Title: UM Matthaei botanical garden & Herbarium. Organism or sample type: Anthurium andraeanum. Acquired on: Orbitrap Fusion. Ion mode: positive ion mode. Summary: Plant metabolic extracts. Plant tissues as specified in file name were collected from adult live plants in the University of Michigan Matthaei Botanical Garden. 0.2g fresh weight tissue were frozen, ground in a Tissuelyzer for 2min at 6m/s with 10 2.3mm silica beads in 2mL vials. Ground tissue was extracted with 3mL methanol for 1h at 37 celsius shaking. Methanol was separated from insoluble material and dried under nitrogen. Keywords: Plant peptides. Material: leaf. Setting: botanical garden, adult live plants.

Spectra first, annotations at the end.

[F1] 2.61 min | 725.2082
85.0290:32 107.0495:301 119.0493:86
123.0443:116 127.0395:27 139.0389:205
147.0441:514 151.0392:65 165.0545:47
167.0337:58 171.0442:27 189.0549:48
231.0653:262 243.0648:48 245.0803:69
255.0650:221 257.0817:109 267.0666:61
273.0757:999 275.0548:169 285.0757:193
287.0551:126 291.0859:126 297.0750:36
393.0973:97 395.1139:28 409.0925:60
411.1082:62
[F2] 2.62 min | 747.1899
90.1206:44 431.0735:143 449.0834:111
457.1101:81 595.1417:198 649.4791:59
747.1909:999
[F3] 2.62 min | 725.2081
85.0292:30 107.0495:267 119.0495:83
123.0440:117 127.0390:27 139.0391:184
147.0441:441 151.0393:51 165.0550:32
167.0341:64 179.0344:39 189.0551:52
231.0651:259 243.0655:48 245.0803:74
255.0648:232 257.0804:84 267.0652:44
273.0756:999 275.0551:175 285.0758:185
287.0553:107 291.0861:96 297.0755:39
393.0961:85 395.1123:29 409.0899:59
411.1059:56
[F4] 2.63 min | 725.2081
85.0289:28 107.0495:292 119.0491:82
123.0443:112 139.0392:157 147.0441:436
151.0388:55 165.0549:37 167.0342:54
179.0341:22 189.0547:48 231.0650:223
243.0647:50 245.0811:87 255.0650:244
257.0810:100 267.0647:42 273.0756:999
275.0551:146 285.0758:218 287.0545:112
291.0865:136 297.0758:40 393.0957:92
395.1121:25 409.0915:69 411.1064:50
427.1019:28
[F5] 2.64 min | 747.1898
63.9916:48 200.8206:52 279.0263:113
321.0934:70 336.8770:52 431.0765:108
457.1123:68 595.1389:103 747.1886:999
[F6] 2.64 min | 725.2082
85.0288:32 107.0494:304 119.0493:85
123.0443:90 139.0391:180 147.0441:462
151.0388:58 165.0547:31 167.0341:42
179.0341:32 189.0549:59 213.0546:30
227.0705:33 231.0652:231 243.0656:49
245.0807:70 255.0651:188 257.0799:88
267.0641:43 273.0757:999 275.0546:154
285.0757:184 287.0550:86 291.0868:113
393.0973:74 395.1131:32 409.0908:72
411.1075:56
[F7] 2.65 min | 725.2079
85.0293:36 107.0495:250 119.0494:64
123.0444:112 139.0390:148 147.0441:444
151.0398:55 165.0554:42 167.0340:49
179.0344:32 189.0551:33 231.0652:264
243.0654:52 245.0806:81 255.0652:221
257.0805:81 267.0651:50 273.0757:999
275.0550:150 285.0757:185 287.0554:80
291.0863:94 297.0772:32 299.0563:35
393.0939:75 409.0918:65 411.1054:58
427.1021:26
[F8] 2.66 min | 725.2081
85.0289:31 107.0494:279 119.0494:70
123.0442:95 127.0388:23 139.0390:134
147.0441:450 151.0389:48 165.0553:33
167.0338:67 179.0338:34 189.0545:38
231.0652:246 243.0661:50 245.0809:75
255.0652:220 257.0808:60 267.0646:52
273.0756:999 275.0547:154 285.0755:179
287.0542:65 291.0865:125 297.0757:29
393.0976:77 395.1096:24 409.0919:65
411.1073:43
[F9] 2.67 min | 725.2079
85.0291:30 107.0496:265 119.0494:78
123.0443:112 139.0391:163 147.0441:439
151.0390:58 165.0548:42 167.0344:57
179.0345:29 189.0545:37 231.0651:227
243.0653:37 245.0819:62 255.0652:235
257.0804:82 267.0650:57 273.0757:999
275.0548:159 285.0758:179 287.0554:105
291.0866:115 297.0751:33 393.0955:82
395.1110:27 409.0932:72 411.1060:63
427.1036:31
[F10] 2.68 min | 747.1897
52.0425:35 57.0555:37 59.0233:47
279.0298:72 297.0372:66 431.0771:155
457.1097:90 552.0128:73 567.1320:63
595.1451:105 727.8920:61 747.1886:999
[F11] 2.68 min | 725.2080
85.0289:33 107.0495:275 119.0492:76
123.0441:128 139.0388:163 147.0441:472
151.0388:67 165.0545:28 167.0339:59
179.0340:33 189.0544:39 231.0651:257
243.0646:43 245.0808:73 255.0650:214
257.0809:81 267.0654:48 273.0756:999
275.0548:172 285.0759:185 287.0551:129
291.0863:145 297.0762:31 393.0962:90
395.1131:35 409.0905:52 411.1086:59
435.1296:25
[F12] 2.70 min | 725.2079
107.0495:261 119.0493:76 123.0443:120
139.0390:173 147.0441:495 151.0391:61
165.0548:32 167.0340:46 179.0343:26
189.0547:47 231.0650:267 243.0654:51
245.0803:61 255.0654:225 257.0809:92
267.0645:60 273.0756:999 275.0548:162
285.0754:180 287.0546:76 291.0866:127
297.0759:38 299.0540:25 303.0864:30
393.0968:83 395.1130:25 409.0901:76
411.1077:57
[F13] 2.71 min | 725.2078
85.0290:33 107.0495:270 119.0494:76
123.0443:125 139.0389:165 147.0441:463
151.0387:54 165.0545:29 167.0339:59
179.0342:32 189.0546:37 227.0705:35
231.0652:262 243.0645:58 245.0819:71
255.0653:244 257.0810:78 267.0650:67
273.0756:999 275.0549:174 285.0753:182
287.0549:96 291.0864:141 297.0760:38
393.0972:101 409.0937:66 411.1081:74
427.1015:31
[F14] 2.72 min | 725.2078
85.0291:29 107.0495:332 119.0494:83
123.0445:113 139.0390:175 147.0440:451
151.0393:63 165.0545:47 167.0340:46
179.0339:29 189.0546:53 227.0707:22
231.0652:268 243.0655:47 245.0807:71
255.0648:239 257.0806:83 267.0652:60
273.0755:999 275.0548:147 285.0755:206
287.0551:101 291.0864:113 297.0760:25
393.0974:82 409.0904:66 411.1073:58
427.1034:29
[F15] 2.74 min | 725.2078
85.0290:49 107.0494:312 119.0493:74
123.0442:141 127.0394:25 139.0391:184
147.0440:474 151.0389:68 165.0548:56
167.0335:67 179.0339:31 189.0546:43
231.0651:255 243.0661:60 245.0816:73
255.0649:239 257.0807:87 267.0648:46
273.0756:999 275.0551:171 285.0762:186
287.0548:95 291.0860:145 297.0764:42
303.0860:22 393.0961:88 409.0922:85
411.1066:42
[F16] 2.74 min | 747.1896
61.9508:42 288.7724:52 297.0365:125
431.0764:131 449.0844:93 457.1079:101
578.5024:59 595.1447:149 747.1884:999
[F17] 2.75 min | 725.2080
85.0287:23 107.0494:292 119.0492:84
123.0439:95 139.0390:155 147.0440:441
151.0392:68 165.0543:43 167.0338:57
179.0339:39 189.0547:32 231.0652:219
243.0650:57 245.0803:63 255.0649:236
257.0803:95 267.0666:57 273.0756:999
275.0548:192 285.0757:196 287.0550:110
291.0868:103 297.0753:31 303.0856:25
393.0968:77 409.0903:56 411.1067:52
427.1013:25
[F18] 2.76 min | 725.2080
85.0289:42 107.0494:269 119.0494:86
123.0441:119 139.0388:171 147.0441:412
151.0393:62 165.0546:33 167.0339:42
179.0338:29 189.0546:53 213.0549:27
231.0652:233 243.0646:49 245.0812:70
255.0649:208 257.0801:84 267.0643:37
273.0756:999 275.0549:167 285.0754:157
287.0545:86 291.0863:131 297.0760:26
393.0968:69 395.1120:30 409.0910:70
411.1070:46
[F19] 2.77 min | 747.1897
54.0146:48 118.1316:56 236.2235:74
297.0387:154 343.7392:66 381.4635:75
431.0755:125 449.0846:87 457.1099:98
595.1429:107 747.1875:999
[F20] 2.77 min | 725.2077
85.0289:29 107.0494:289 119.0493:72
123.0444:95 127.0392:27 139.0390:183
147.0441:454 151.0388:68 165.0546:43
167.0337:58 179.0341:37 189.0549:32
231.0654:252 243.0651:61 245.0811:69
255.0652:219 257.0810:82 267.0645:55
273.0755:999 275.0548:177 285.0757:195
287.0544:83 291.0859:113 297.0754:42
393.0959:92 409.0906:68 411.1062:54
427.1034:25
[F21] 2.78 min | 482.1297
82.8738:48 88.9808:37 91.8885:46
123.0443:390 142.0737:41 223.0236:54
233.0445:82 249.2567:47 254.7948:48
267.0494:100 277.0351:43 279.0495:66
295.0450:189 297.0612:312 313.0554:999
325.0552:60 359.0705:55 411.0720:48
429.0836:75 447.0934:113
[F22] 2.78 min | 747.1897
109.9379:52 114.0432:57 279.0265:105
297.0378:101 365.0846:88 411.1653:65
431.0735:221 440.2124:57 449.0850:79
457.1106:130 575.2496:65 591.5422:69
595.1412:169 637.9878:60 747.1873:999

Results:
F1 (725.2082): Ion C36H37O16+, likely [M+H]+ of C36H36O16; structure open. Class: Flavonoids. (p = 1.00).
Peak assignments: 107.0495 C7H7O+; 119.0493 C8H7O+; 123.0443 C7H7O2+; 139.0389 C7H7O3+; 147.0441 C9H7O2+; 151.0392 C8H7O3+; 165.0545 C9H9O3+; 167.0337 C8H7O4+; 189.0549 C11H9O3+; 231.0653 C13H11O4+; 243.0648 C14H11O4+; 245.0803 C14H13O4+; 255.0650 C15H11O4+; 257.0817 C15H13O4+; 273.0757 C15H13O5+; 275.0548 C14H11O6+; 285.0757 C16H13O5+; 287.0551 C15H11O6+; 291.0859 C15H15O6+; 393.0973 C22H17O7+; 409.0925 C22H17O8+; 411.1082 C22H19O8+
Chance of each structure for C36H36O16 [M+H]+: OCC1OC(OC2Cc3c(O)cc(O)c(C4c5c(O)cc(O)cc5OC(c5ccc(O)cc5)C4O)c3OC2c2ccc(O)c(O)c2)C(O)C(O)C1O: 0.09; OCC1OC(OC2C(c3ccc(O)cc3)Oc3cc(O)cc(O)c3C2c2c(O)cc(O)c3c2OC(c2ccc(O)c(O)c2)C(O)C3)C(O)C(O)C1O: 0.04; not listed: 0.87
F2 (747.1899): Ion C36H36NaO16+, likely [M+Na]+ of C36H36O16; structure open. Class: Flavonoids.
Peak assignments: 431.0735 C22H16NaO8+; 449.0834 C22H18NaO9+; 457.1101 C21H22NaO10+; 595.1417 C28H28NaO13+; 747.1909 C36H36NaO16+ (precursor)
F3 (725.2081): Ion C36H37O16+, likely [M+H]+ of C36H36O16; structure open. Class: Flavonoids.
Peak assignments: 107.0495 C7H7O+; 119.0495 C8H7O+; 123.0440 C7H7O2+; 139.0391 C7H7O3+; 147.0441 C9H7O2+; 151.0393 C8H7O3+; 167.0341 C8H7O4+; 189.0551 C11H9O3+; 231.0651 C13H11O4+; 243.0655 C14H11O4+; 245.0803 C14H13O4+; 255.0648 C15H11O4+; 257.0804 C15H13O4+; 267.0652 C16H11O4+; 273.0756 C15H13O5+; 275.0551 C14H11O6+; 285.0758 C16H13O5+; 287.0553 C15H11O6+; 291.0861 C15H15O6+; 393.0961 C22H17O7+
Chance of each structure for C36H36O16 [M+H]+: OCC1OC(OC2Cc3c(O)cc(O)c(C4c5c(O)cc(O)cc5OC(c5ccc(O)cc5)C4O)c3OC2c2ccc(O)c(O)c2)C(O)C(O)C1O: 0.09; OCC1OC(OC2C(c3ccc(O)cc3)Oc3cc(O)cc(O)c3C2c2c(O)cc(O)c3c2OC(c2ccc(O)c(O)c2)C(O)C3)C(O)C(O)C1O: 0.04; not listed: 0.87
F4 (725.2081): Ion C36H37O16+, likely [M+H]+ of C36H36O16; structure open. (p = 1.00).
Peak assignments: 107.0495 C7H7O+; 119.0491 C8H7O+; 123.0443 C7H7O2+; 139.0392 C7H7O3+; 147.0441 C9H7O2+; 151.0388 C8H7O3+; 167.0342 C8H7O4+; 189.0547 C11H9O3+; 231.0650 C13H11O4+; 243.0647 C14H11O4+; 245.0811 C14H13O4+; 255.0650 C15H11O4+; 257.0810 C15H13O4+; 267.0647 C16H11O4+; 273.0756 C15H13O5+; 275.0551 C14H11O6+; 285.0758 C16H13O5+; 287.0545 C15H11O6+; 291.0865 C15H15O6+; 393.0957 C22H17O7+; 409.0915 C22H17O8+; 411.1064 C22H19O8+
Chance of each structure for C36H36O16 [M+H]+: OCC1OC(OC2Cc3c(O)cc(O)c(C4c5c(O)cc(O)cc5OC(c5ccc(O)cc5)C4O)c3OC2c2ccc(O)c(O)c2)C(O)C(O)C1O: 0.09; OCC1OC(OC2C(c3ccc(O)cc3)Oc3cc(O)cc(O)c3C2c2c(O)cc(O)c3c2OC(c2ccc(O)c(O)c2)C(O)C3)C(O)C(O)C1O: 0.04; not listed: 0.87
F5 (747.1898): Ion C36H36NaO16+, likely [M+Na]+ of C36H36O16; structure open. Class: Flavonoids.
Peak assignments: 279.0263 C14H8NaO5+; 321.0934 C14H18NaO7+; 431.0765 C24H15O8+; 747.1886 C36H36NaO16+ (precursor)
F6 (725.2082): Ion C36H37O16+, likely [M+H]+ of C36H36O16; structure open. Class: Flavonoids.
Peak assignments: 107.0494 C7H7O+; 119.0493 C8H7O+; 123.0443 C7H7O2+; 139.0391 C7H7O3+; 147.0441 C9H7O2+; 151.0388 C8H7O3+; 167.0341 C8H7O4+; 189.0549 C11H9O3+; 231.0652 C13H11O4+; 243.0656 C14H11O4+; 245.0807 C14H13O4+; 255.0651 C15H11O4+; 273.0757 C15H13O5+; 275.0546 C14H11O6+; 285.0757 C16H13O5+; 287.0550 C15H11O6+; 291.0868 C15H15O6+; 393.0973 C22H17O7+; 409.0908 C22H17O8+; 411.1075 C22H19O8+
Chance of each structure for C36H36O16 [M+H]+: OCC1OC(OC2Cc3c(O)cc(O)c(C4c5c(O)cc(O)cc5OC(c5ccc(O)cc5)C4O)c3OC2c2ccc(O)c(O)c2)C(O)C(O)C1O: 0.09; OCC1OC(OC2C(c3ccc(O)cc3)Oc3cc(O)cc(O)c3C2c2c(O)cc(O)c3c2OC(c2ccc(O)c(O)c2)C(O)C3)C(O)C(O)C1O: 0.04; not listed: 0.87
F7 (725.2079): Ion C36H37O16+, likely [M+H]+ of C36H36O16; structure open. Class: Flavonoids.
Peak assignments: 107.0495 C7H7O+; 119.0494 C8H7O+; 123.0444 C7H7O2+; 139.0390 C7H7O3+; 147.0441 C9H7O2+; 151.0398 C8H7O3+; 165.0554 C9H9O3+; 167.0340 C8H7O4+; 231.0652 C13H11O4+; 243.0654 C14H11O4+; 245.0806 C14H13O4+; 255.0652 C15H11O4+; 257.0805 C15H13O4+; 267.0651 C16H11O4+; 273.0757 C15H13O5+; 275.0550 C14H11O6+; 285.0757 C16H13O5+; 287.0554 C15H11O6+; 291.0863 C15H15O6+; 409.0918 C22H17O8+
Chance of each structure for C36H36O16 [M+H]+: OCC1OC(OC2Cc3c(O)cc(O)c(C4c5c(O)cc(O)cc5OC(c5ccc(O)cc5)C4O)c3OC2c2ccc(O)c(O)c2)C(O)C(O)C1O: 0.09; OCC1OC(OC2C(c3ccc(O)cc3)Oc3cc(O)cc(O)c3C2c2c(O)cc(O)c3c2OC(c2ccc(O)c(O)c2)C(O)C3)C(O)C(O)C1O: 0.04; not listed: 0.87
F8 (725.2081): Ion C36H37O16+, likely [M+H]+ of C36H36O16; structure open. Class: Flavonoids.
Peak assignments: 107.0494 C7H7O+; 119.0494 C8H7O+; 123.0442 C7H7O2+; 139.0390 C7H7O3+; 147.0441 C9H7O2+; 151.0389 C8H7O3+; 167.0338 C8H7O4+; 231.0652 C13H11O4+; 243.0661 C14H11O4+; 245.0809 C14H13O4+; 255.0652 C15H11O4+; 257.0808 C15H13O4+; 267.0646 C16H11O4+; 273.0756 C15H13O5+; 275.0547 C14H11O6+; 285.0755 C16H13O5+; 287.0542 C15H11O6+; 291.0865 C15H15O6+; 393.0976 C22H17O7+; 409.0919 C22H17O8+; 411.1073 C22H19O8+
Chance of each structure for C36H36O16 [M+H]+: OCC1OC(OC2Cc3c(O)cc(O)c(C4c5c(O)cc(O)cc5OC(c5ccc(O)cc5)C4O)c3OC2c2ccc(O)c(O)c2)C(O)C(O)C1O: 0.09; OCC1OC(OC2C(c3ccc(O)cc3)Oc3cc(O)cc(O)c3C2c2c(O)cc(O)c3c2OC(c2ccc(O)c(O)c2)C(O)C3)C(O)C(O)C1O: 0.04; not listed: 0.87
F9 (725.2079): Ion C36H37O16+, likely [M+H]+ of C36H36O16; structure open. Class: Flavonoids.
Peak assignments: 107.0496 C7H7O+; 119.0494 C8H7O+; 123.0443 C7H7O2+; 139.0391 C7H7O3+; 147.0441 C9H7O2+; 151.0390 C8H7O3+; 165.0548 C9H9O3+; 167.0344 C8H7O4+; 231.0651 C13H11O4+; 245.0819 C14H13O4+; 255.0652 C15H11O4+; 257.0804 C15H13O4+; 267.0650 C16H11O4+; 273.0757 C15H13O5+; 275.0548 C14H11O6+; 285.0758 C16H13O5+; 287.0554 C15H11O6+; 291.0866 C15H15O6+; 409.0932 C22H17O8+
Chance of each structure for C36H36O16 [M+H]+: OCC1OC(OC2Cc3c(O)cc(O)c(C4c5c(O)cc(O)cc5OC(c5ccc(O)cc5)C4O)c3OC2c2ccc(O)c(O)c2)C(O)C(O)C1O: 0.09; OCC1OC(OC2C(c3ccc(O)cc3)Oc3cc(O)cc(O)c3C2c2c(O)cc(O)c3c2OC(c2ccc(O)c(O)c2)C(O)C3)C(O)C(O)C1O: 0.04; not listed: 0.87
F10 (747.1897): Ion C36H36NaO16+, likely [M+Na]+ of C36H36O16; structure open. Class: Flavonoids.
Peak assignments: 297.0372 C14H10NaO6+; 431.0771 C24H15O8+; 457.1097 C21H22NaO10+; 567.1320 C23H28NaO15+; 747.1886 C36H36NaO16+ (precursor)
Chance of each structure for C36H36O16 [M+Na]+: CC1OC(OC2C(c3ccc(O)c(O)c3)Oc3cc(O)cc(O)c3C2c2c(O)cc(O)c3c2OC(c2ccc(O)c(O)c2)C(O)C3)C(O)C(O)C1O: 0.10; OCC1OC(OC2C(c3ccc(O)cc3)Oc3cc(O)cc(O)c3C2c2c(O)cc(O)c3c2OC(c2ccc(O)c(O)c2)C(O)C3)C(O)C(O)C1O: 0.04; not listed: 0.86
F11 (725.2080): Ion C36H37O16+, likely [M+H]+ of C36H36O16; structure open. Class: Flavonoids. (p = 1.00).
Peak assignments: 107.0495 C7H7O+; 119.0492 C8H7O+; 123.0441 C7H7O2+; 139.0388 C7H7O3+; 147.0441 C9H7O2+; 151.0388 C8H7O3+; 167.0339 C8H7O4+; 231.0651 C13H11O4+; 243.0646 C14H11O4+; 245.0808 C14H13O4+; 255.0650 C15H11O4+; 257.0809 C15H13O4+; 267.0654 C16H11O4+; 273.0756 C15H13O5+; 275.0548 C14H11O6+; 285.0759 C16H13O5+; 287.0551 C15H11O6+; 291.0863 C15H15O6+; 393.0962 C22H17O7+; 409.0905 C22H17O8+; 411.1086 C22H19O8+
Chance of each structure for C36H36O16 [M+H]+: OCC1OC(OC2Cc3c(O)cc(O)c(C4c5c(O)cc(O)cc5OC(c5ccc(O)cc5)C4O)c3OC2c2ccc(O)c(O)c2)C(O)C(O)C1O: 0.09; OCC1OC(OC2C(c3ccc(O)cc3)Oc3cc(O)cc(O)c3C2c2c(O)cc(O)c3c2OC(c2ccc(O)c(O)c2)C(O)C3)C(O)C(O)C1O: 0.04; not listed: 0.87
F12 (725.2079): Ion C36H37O16+, likely [M+H]+ of C36H36O16; structure open. (p = 1.00).
Peak assignments: 107.0495 C7H7O+; 119.0493 C8H7O+; 123.0443 C7H7O2+; 139.0390 C7H7O3+; 147.0441 C9H7O2+; 151.0391 C8H7O3+; 167.0340 C8H7O4+; 189.0547 C11H9O3+; 231.0650 C13H11O4+; 243.0654 C14H11O4+; 245.0803 C14H13O4+; 255.0654 C15H11O4+; 257.0809 C15H13O4+; 267.0645 C16H11O4+; 273.0756 C15H13O5+; 275.0548 C14H11O6+; 285.0754 C16H13O5+; 287.0546 C15H11O6+; 291.0866 C15H15O6+; 393.0968 C22H17O7+; 411.1077 C22H19O8+
Chance of each structure for C36H36O16 [M+H]+: OCC1OC(OC2Cc3c(O)cc(O)c(C4c5c(O)cc(O)cc5OC(c5ccc(O)cc5)C4O)c3OC2c2ccc(O)c(O)c2)C(O)C(O)C1O: 0.09; OCC1OC(OC2C(c3ccc(O)cc3)Oc3cc(O)cc(O)c3C2c2c(O)cc(O)c3c2OC(c2ccc(O)c(O)c2)C(O)C3)C(O)C(O)C1O: 0.04; not listed: 0.87
F13 (725.2078): Ion C36H37O16+, likely [M+H]+ of C36H36O16; structure open.
Peak assignments: 107.0495 C7H7O+; 119.0494 C8H7O+; 123.0443 C7H7O2+; 139.0389 C7H7O3+; 147.0441 C9H7O2+; 151.0387 C8H7O3+; 167.0339 C8H7O4+; 231.0652 C13H11O4+; 243.0645 C14H11O4+; 245.0819 C14H13O4+; 255.0653 C15H11O4+; 257.0810 C15H13O4+; 267.0650 C16H11O4+; 273.0756 C15H13O5+; 275.0549 C14H11O6+; 285.0753 C16H13O5+; 287.0549 C15H11O6+; 291.0864 C15H15O6+; 393.0972 C22H17O7+; 409.0937 C22H17O8+; 411.1081 C22H19O8+
Chance of each structure for C36H36O16 [M+H]+: OCC1OC(OC2Cc3c(O)cc(O)c(C4c5c(O)cc(O)cc5OC(c5ccc(O)cc5)C4O)c3OC2c2ccc(O)c(O)c2)C(O)C(O)C1O: 0.09; OCC1OC(OC2C(c3ccc(O)cc3)Oc3cc(O)cc(O)c3C2c2c(O)cc(O)c3c2OC(c2ccc(O)c(O)c2)C(O)C3)C(O)C(O)C1O: 0.04; not listed: 0.87
F14 (725.2078): Ion C36H37O16+, likely [M+H]+ of C36H36O16; structure open. Class: Flavonoids. (p = 1.00).
Peak assignments: 107.0495 C7H7O+; 119.0494 C8H7O+; 123.0445 C7H7O2+; 139.0390 C7H7O3+; 147.0440 C9H7O2+; 151.0393 C8H7O3+; 165.0545 C9H9O3+; 167.0340 C8H7O4+; 189.0546 C11H9O3+; 231.0652 C13H11O4+; 243.0655 C14H11O4+; 245.0807 C14H13O4+; 255.0648 C15H11O4+; 257.0806 C15H13O4+; 267.0652 C16H11O4+; 273.0755 C15H13O5+; 275.0548 C14H11O6+; 285.0755 C16H13O5+; 287.0551 C15H11O6+; 291.0864 C15H15O6+; 393.0974 C22H17O7+; 411.1073 C22H19O8+
Chance of each structure for C36H36O16 [M+H]+: OCC1OC(OC2Cc3c(O)cc(O)c(C4c5c(O)cc(O)cc5OC(c5ccc(O)cc5)C4O)c3OC2c2ccc(O)c(O)c2)C(O)C(O)C1O: 0.09; OCC1OC(OC2C(c3ccc(O)cc3)Oc3cc(O)cc(O)c3C2c2c(O)cc(O)c3c2OC(c2ccc(O)c(O)c2)C(O)C3)C(O)C(O)C1O: 0.04; not listed: 0.87
F15 (725.2078): Ion C36H37O16+, likely [M+H]+ of C36H36O16; structure open. Class: Flavonoids.
Peak assignments: 85.0290 C4H5O2+; 107.0494 C7H7O+; 119.0493 C8H7O+; 123.0442 C7H7O2+; 139.0391 C7H7O3+; 147.0440 C9H7O2+; 151.0389 C8H7O3+; 165.0548 C9H9O3+; 167.0335 C8H7O4+; 189.0546 C11H9O3+; 231.0651 C13H11O4+; 243.0661 C14H11O4+; 245.0816 C14H13O4+; 255.0649 C15H11O4+; 257.0807 C15H13O4+; 267.0648 C16H11O4+; 273.0756 C15H13O5+; 275.0551 C14H11O6+; 285.0762 C16H13O5+; 287.0548 C15H11O6+; 291.0860 C15H15O6+; 297.0764 C17H13O5+; 393.0961 C22H17O7+; 409.0922 C22H17O8+; 411.1066 C22H19O8+
Chance of each structure for C36H36O16 [M+H]+: OCC1OC(OC2Cc3c(O)cc(O)c(C4c5c(O)cc(O)cc5OC(c5ccc(O)cc5)C4O)c3OC2c2ccc(O)c(O)c2)C(O)C(O)C1O: 0.09; OCC1OC(OC2C(c3ccc(O)cc3)Oc3cc(O)cc(O)c3C2c2c(O)cc(O)c3c2OC(c2ccc(O)c(O)c2)C(O)C3)C(O)C(O)C1O: 0.04; not listed: 0.87
F16 (747.1896): Ion C36H36NaO16+, likely [M+Na]+ of C36H36O16; structure open. (p = 0.90).
Peak assignments: 297.0365 C14H10NaO6+; 431.0764 C24H15O8+; 449.0844 C22H18NaO9+; 747.1884 C36H36NaO16+ (precursor)
F17 (725.2080): Ion C36H37O16+, likely [M+H]+ of C36H36O16; structure open. Class: Flavonoids.
Peak assignments: 107.0494 C7H7O+; 119.0492 C8H7O+; 123.0439 C7H7O2+; 139.0390 C7H7O3+; 147.0440 C9H7O2+; 151.0392 C8H7O3+; 165.0543 C9H9O3+; 167.0338 C8H7O4+; 231.0652 C13H11O4+; 243.0650 C14H11O4+; 245.0803 C14H13O4+; 255.0649 C15H11O4+; 257.0803 C15H13O4+; 273.0756 C15H13O5+; 275.0548 C14H11O6+; 285.0757 C16H13O5+; 287.0550 C15H11O6+; 291.0868 C15H15O6+; 393.0968 C22H17O7+; 411.1067 C22H19O8+
Chance of each structure for C36H36O16 [M+H]+: OCC1OC(OC2Cc3c(O)cc(O)c(C4c5c(O)cc(O)cc5OC(c5ccc(O)cc5)C4O)c3OC2c2ccc(O)c(O)c2)C(O)C(O)C1O: 0.09; OCC1OC(OC2C(c3ccc(O)cc3)Oc3cc(O)cc(O)c3C2c2c(O)cc(O)c3c2OC(c2ccc(O)c(O)c2)C(O)C3)C(O)C(O)C1O: 0.04; not listed: 0.87
F18 (725.2080): Ion C36H37O16+, likely [M+H]+ of C36H36O16; structure open. Class: Flavonoids.
Peak assignments: 85.0289 C4H5O2+; 107.0494 C7H7O+; 119.0494 C8H7O+; 123.0441 C7H7O2+; 139.0388 C7H7O3+; 147.0441 C9H7O2+; 151.0393 C8H7O3+; 167.0339 C8H7O4+; 189.0546 C11H9O3+; 231.0652 C13H11O4+; 243.0646 C14H11O4+; 245.0812 C14H13O4+; 255.0649 C15H11O4+; 257.0801 C15H13O4+; 273.0756 C15H13O5+; 275.0549 C14H11O6+; 285.0754 C16H13O5+; 287.0545 C15H11O6+; 291.0863 C15H15O6+; 393.0968 C22H17O7+; 409.0910 C22H17O8+; 411.1070 C22H19O8+
Chance of each structure for C36H36O16 [M+H]+: OCC1OC(OC2Cc3c(O)cc(O)c(C4c5c(O)cc(O)cc5OC(c5ccc(O)cc5)C4O)c3OC2c2ccc(O)c(O)c2)C(O)C(O)C1O: 0.09; OCC1OC(OC2C(c3ccc(O)cc3)Oc3cc(O)cc(O)c3C2c2c(O)cc(O)c3c2OC(c2ccc(O)c(O)c2)C(O)C3)C(O)C(O)C1O: 0.04; not listed: 0.87
F19 (747.1897): The ion is C36H36NaO16+. (p = 0.92).
Peak assignments: 297.0387 C16H9O6+; 449.0846 C22H18NaO9+; 457.1099 C21H22NaO10+; 747.1875 C36H36NaO16+ (precursor)
F20 (725.2077): Ion C36H37O16+, likely [M+H]+ of C36H36O16; structure open. (p = 1.00).
Peak assignments: 107.0494 C7H7O+; 119.0493 C8H7O+; 123.0444 C7H7O2+; 139.0390 C7H7O3+; 147.0441 C9H7O2+; 151.0388 C8H7O3+; 165.0546 C9H9O3+; 167.0337 C8H7O4+; 231.0654 C13H11O4+; 243.0651 C14H11O4+; 245.0811 C14H13O4+; 255.0652 C15H11O4+; 257.0810 C15H13O4+; 267.0645 C16H11O4+; 273.0755 C15H13O5+; 275.0548 C14H11O6+; 285.0757 C16H13O5+; 287.0544 C15H11O6+; 291.0859 C15H15O6+; 297.0754 C17H13O5+; 393.0959 C22H17O7+; 409.0906 C22H17O8+; 411.1062 C22H19O8+
Chance of each structure for C36H36O16 [M+H]+: OCC1OC(OC2Cc3c(O)cc(O)c(C4c5c(O)cc(O)cc5OC(c5ccc(O)cc5)C4O)c3OC2c2ccc(O)c(O)c2)C(O)C(O)C1O: 0.09; OCC1OC(OC2C(c3ccc(O)cc3)Oc3cc(O)cc(O)c3C2c2c(O)cc(O)c3c2OC(c2ccc(O)c(O)c2)C(O)C3)C(O)C(O)C1O: 0.04; not listed: 0.87
F21 (482.1297): Ion C21H24NO12+, likely [M+NH4]+ of C21H20O12; structure open. Class: Flavonoids.
Peak assignments: 123.0443 C7H7O2+; 223.0236 C10H7O6+; 233.0445 C12H9O5+; 267.0494 C12H11O7+; 277.0351 C13H9O7+; 279.0495 C13H11O7+; 295.0450 C13H11O8+; 297.0612 C13H13O8+; 313.0554 C13H13O9+; 325.0552 C14H13O9+; 411.0720 C21H15O9+ loss of H9NO3; 429.0836 C21H17O10+ loss of 2 H2O + NH3; 447.0934 C21H19O11+ loss of H2O + NH3
F22 (747.1897): Ion C36H36NaO16+, likely [M+Na]+ of C36H36O16; structure open. Class: Flavonoids. (p = 0.92).
Peak assignments: 279.0265 C14H8NaO5+; 297.0378 C14H10NaO6+; 365.0846 C15H18NaO9+; 411.1653 C20H27O9+; 431.0735 C22H16NaO8+; 449.0850 C22H18NaO9+; 457.1106 C21H22NaO10+; 595.1412 C28H28NaO13+; 747.1873 C36H36NaO16+ (precursor)
